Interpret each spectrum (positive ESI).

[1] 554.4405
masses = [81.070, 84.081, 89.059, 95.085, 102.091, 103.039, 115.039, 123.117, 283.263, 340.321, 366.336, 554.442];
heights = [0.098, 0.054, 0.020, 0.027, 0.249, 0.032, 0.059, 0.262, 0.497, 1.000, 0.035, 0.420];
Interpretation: Ion formula C32H60NO6+; adduct and structure open. tR 376 s.
Peak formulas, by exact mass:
  m/z 81.070 C6H9+
  m/z 84.081 C5H10N+
  m/z 102.091 C5H12NO+
  m/z 115.039 C5H7O3+
  m/z 123.117 C9H15+
  m/z 283.263 C18H35O2+
  m/z 340.321 C21H42NO2+
  m/z 554.442 precursor

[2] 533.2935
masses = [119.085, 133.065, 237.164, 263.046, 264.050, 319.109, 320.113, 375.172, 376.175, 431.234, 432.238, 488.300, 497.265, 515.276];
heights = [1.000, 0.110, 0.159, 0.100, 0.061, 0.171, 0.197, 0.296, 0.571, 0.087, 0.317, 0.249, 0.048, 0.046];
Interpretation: No confident match or formula. tR 382 s.

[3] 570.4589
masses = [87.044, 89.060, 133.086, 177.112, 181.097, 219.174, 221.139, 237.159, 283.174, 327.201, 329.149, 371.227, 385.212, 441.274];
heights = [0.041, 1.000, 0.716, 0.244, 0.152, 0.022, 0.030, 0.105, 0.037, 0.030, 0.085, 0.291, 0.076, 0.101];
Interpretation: C29H64NO9+; most likely C29H60O9 as [M+NH4]+. No structure assigned. tR 359 s.
Ranked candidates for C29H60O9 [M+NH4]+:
  0.26 CCCCCCCCCCCC(C)OCCOCCOCCOCCOCCOCCOCCOCCO
  0.14 CCCCCCCCCCCCCOCCOCCOCCOCCOCCOCCOCCOCCO
  0.04 CCCCCCCCCCC(CC)OCCOCCOCCOCCOCCOCCOCCOCCO (in silico)
  0.03 CCCCCCC(CCCCCC)OCCOCCOCCOCCOCCOCCOCCOCCO (in silico)
  0.53 other
Peak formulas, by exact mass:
  m/z 87.044 C4H7O2+
  m/z 89.060 C4H9O2+
  m/z 133.086 C6H13O3+
  m/z 177.112 C8H17O4+
  m/z 371.227 C16H35O9+

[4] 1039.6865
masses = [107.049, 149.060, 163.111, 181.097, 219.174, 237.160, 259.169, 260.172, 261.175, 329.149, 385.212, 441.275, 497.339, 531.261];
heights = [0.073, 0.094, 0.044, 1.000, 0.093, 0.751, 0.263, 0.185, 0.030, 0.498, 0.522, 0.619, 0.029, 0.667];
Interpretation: No annotation. tR 358 s.

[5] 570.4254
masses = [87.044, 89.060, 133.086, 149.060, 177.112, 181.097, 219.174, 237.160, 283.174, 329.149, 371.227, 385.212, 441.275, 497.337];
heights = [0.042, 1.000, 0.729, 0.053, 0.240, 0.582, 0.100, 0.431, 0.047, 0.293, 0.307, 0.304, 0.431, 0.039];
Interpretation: Best structure, with high confidence: Antioxidant 1024, CC(C)(C)c1cc(CCC(=O)NNC(=O)CCc2cc(C(C)(C)C)c(O)c(C(C)(C)C)c2)cc(C(C)(C)C)c1O (C34H52N2O4, [M+NH4]+). tR 358 s.
Ranked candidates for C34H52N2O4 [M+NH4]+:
  0.92 Antioxidant 1024, CC(C)(C)c1cc(CCC(=O)NNC(=O)CCc2cc(C(C)(C)C)c(O)c(C(C)(C)C)c2)cc(C(C)(C)C)c1O
  0.08 other
Peak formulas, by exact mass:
  m/z 87.044 C4H7O2+
  m/z 149.060 C9H9O2+
  m/z 181.097 C9H13N2O2+
  m/z 219.174 C15H23O+
  m/z 237.160 C13H21N2O2+
  m/z 329.149 C18H21N2O4+
  m/z 385.212 C22H29N2O4+
  m/z 441.275 C26H37N2O4+

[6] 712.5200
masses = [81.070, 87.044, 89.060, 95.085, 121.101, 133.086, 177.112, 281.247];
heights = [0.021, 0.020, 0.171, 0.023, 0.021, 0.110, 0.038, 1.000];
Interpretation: C36H74NO12+; most likely C36H70O12 as [M+NH4]+. No structure assigned. Class: Fatty Acyls. tR 369 s.
Ranked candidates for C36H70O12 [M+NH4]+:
  0.07 CCCCCCC(O)CC=CCCCCCCCC(=O)OCCOCCOCCOCCOCCOCCOCCOCCOCCO (in silico)
  0.03 CCCCCCC=CCCCCCCCC(=O)OCCOCCOCCOCCOCCOCCOCCOCCOCCOCCO (in silico)
  0.90 other
Peak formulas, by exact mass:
  m/z 89.060 C4H9O2+
  m/z 133.086 C6H13O3+
  m/z 281.247 C18H33O2+

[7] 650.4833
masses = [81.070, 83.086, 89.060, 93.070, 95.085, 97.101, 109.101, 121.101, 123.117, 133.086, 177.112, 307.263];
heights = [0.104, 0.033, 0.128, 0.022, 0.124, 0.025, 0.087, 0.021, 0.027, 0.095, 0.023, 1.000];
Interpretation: C34H68NO10+; most likely C34H64O10 as [M+NH4]+. No structure assigned. tR 382 s.
Ranked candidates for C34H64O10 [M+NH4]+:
  0.19 CCCCCC=CCC=CCCCCCCCC(=O)OCCOCCOCCOCCOCCOCCOCCOCCO (in silico)
  0.81 other
Peak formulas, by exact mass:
  m/z 81.070 C6H9+
  m/z 95.085 C7H11+
  m/z 109.101 C8H13+
  m/z 307.263 C20H35O2+

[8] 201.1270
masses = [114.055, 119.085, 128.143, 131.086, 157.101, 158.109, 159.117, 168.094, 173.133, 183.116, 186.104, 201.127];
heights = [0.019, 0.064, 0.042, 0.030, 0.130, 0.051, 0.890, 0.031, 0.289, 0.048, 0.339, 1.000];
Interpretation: Ion formula C14H17O+; adduct and structure open. tR 356 s.
Peak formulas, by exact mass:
  m/z 119.085 C9H11+ (loss of C5H6O)
  m/z 157.101 C12H13+ (loss of C2H4O)
  m/z 159.117 C12H15+ (loss of C2H2O)
  m/z 173.133 C13H17+ (loss of CO)
  m/z 183.116 C14H15+ (loss of H2O)
  m/z 186.104 C13H14O+•
  m/z 201.127 precursor

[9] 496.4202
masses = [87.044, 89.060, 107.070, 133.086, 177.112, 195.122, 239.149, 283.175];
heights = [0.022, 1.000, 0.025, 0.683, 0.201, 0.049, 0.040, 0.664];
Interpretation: C26H58NO7+; most likely C26H54O7 as [M+NH4]+. No structure assigned. tR 380 s.
Ranked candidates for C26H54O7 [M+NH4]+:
  0.30 3,6,9,12,15,18-Hexaoxadotriacontan-1-ol, CCCCCCCCCCCCCCOCCOCCOCCOCCOCCOCCO
  0.07 CCCCCCCCCCCCC(C)OCCOCCOCCOCCOCCOCCO (in silico)
  0.63 other
Peak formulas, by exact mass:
  m/z 195.122 C8H19O5+
  m/z 283.175 C12H27O7+

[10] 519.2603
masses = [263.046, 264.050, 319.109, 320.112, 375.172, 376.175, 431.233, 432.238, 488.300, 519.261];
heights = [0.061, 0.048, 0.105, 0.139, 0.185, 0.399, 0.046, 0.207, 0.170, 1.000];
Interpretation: Not annotated. tR 377 s.

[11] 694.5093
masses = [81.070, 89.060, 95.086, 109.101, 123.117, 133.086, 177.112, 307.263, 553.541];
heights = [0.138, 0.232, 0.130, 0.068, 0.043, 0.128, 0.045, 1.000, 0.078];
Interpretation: C36H72NO11+; most likely C36H68O11 as [M+NH4]+. No structure assigned. tR 381 s.
Ranked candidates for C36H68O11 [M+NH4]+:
  0.22 CCCCCC=CCC=CCCCCCCCC(=O)OCCOCCOCCOCCOCCOCCOCCOCCOCCO (in silico)
  0.78 other
Peak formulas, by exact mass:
  m/z 81.070 C6H9+
  m/z 89.060 C4H9O2+
  m/z 95.086 C7H11+
  m/z 109.101 C8H13+
  m/z 123.117 C9H15+
  m/z 133.086 C6H13O3+
  m/z 177.112 C8H17O4+
  m/z 307.263 C20H35O2+

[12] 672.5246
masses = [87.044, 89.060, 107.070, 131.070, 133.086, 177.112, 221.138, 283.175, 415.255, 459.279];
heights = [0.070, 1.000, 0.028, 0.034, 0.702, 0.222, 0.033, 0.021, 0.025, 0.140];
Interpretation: C34H74NO11+; most likely C34H70O11 as [M+NH4]+. No structure assigned. tR 374 s.
Ranked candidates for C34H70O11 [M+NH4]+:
  0.28 CCCCCCCCCCCCCCOCCOCCOCCOCCOCCOCCOCCOCCOCCOCCO
  0.05 CCCCCCCCCCCCC(C)OCCOCCOCCOCCOCCOCCOCCOCCOCCOCCO (in silico)
  0.67 other
Peak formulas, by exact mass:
  m/z 87.044 C4H7O2+
  m/z 89.060 C4H9O2+
  m/z 133.086 C6H13O3+
  m/z 177.112 C8H17O4+
  m/z 459.279 C20H43O11+

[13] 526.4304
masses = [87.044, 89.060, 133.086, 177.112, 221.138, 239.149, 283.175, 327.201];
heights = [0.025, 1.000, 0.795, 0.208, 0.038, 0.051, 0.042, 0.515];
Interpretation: C27H60NO8+; most likely C27H56O8 as [M+NH4]+. No structure assigned. tR 360 s.
Ranked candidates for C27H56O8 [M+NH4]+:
  0.19 CCCCCCCCCCCCCOCCOCCOCCOCCOCCOCCOCCO
  0.10 CCCCCCCCCCCC(C)OCCOCCOCCOCCOCCOCCOCCO (in silico)
  0.71 other
Peak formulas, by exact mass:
  m/z 239.149 C10H23O6+
  m/z 283.175 C12H27O7+
  m/z 327.201 C14H31O8+

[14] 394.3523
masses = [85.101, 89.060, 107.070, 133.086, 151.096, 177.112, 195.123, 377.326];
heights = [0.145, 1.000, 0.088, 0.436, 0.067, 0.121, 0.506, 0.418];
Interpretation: C21H48NO5+; most likely C21H44O5 as [M+NH4]+. No structure assigned. tR 369 s.
Ranked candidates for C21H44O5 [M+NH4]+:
  0.13 2-[2-[2-(2-tridecoxyethoxy)ethoxy]ethoxy]ethanol, CCCCCCCCCCCCCOCCOCCOCCOCCO
  0.06 2-[2-[2-(2-tridecan-7-yloxyethoxy)ethoxy]ethoxy]ethanol, CCCCCCC(CCCCCC)OCCOCCOCCOCCO
  0.04 CCCCCCCCCCCC(C)OCCOCCOCCOCCO (in silico)
  0.77 other
Peak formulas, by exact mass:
  m/z 85.101 C6H13+
  m/z 107.070 C4H11O3+
  m/z 151.096 C6H15O4+
  m/z 195.123 C8H19O5+
  m/z 377.326 C21H45O5+ (loss of NH3)

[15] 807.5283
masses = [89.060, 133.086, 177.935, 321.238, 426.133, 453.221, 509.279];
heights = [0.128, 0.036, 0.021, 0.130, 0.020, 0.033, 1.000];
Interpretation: Unknown. tR 352 s.

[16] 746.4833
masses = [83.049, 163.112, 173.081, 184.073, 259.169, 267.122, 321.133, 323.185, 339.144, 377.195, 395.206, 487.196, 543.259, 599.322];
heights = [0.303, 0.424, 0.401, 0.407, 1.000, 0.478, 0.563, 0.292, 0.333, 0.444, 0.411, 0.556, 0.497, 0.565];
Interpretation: Unknown. tR 383 s.

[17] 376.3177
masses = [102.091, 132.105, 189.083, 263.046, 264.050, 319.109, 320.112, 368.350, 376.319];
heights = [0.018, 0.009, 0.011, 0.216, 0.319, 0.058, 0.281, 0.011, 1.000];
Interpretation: Unassigned. tR 356 s.

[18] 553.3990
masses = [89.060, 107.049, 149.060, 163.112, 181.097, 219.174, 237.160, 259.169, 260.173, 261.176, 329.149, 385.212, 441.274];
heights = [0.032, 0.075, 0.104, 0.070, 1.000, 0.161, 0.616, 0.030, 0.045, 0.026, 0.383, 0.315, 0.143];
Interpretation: [M+H]+, C34H52N2O4, C(C)(C)(C)c1cc(CCC(=O)NNC(=O)CCc2cc(C(C)(C)C)c(O)c(C(C)(C)C)c2)cc(C(C)(C)C)c1O, Antioxidant 1024 [level 2]. tR 358 s.
Peak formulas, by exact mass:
  m/z 149.060 C9H9O2+
  m/z 163.112 C11H15O+
  m/z 181.097 C9H13N2O2+
  m/z 219.174 C15H23O+
  m/z 237.160 C13H21N2O2+
  m/z 329.149 C18H21N2O4+
  m/z 385.212 C22H29N2O4+
  m/z 441.274 C26H37N2O4+

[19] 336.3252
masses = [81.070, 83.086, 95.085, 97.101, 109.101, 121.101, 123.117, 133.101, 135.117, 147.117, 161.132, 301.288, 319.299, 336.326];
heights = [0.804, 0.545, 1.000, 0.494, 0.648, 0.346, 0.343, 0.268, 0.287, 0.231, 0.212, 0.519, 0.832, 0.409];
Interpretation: C22H42NO+; most likely C22H41NO as [M+H]+. No structure assigned. tR 356 s.
Peak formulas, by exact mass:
  m/z 81.070 C6H9+
  m/z 83.086 C6H11+
  m/z 95.085 C7H11+
  m/z 97.101 C7H13+
  m/z 109.101 C8H13+
  m/z 121.101 C9H13+
  m/z 123.117 C9H15+
  m/z 133.101 C10H13+
  m/z 135.117 C10H15+
  m/z 147.117 C11H15+
  m/z 161.132 C12H17+
  m/z 301.288 C22H37+ (loss of H2O + NH3)
  m/z 319.299 C22H39O+ (loss of NH3)
  m/z 336.326 precursor

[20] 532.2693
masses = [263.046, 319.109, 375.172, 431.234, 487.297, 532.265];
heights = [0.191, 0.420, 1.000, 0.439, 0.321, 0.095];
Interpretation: No annotation. tR 369 s.

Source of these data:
Organism: Homo sapiens
Acquired on: Q Exactive
Material: tooth powder
Clinical group: no disease reported
Extract: methanol-water (1:1)
Method: C18 reverse phase, ESI positive, Q Exactive
Data set: phase2 1000 teeth
Tags: Teeth, Stains
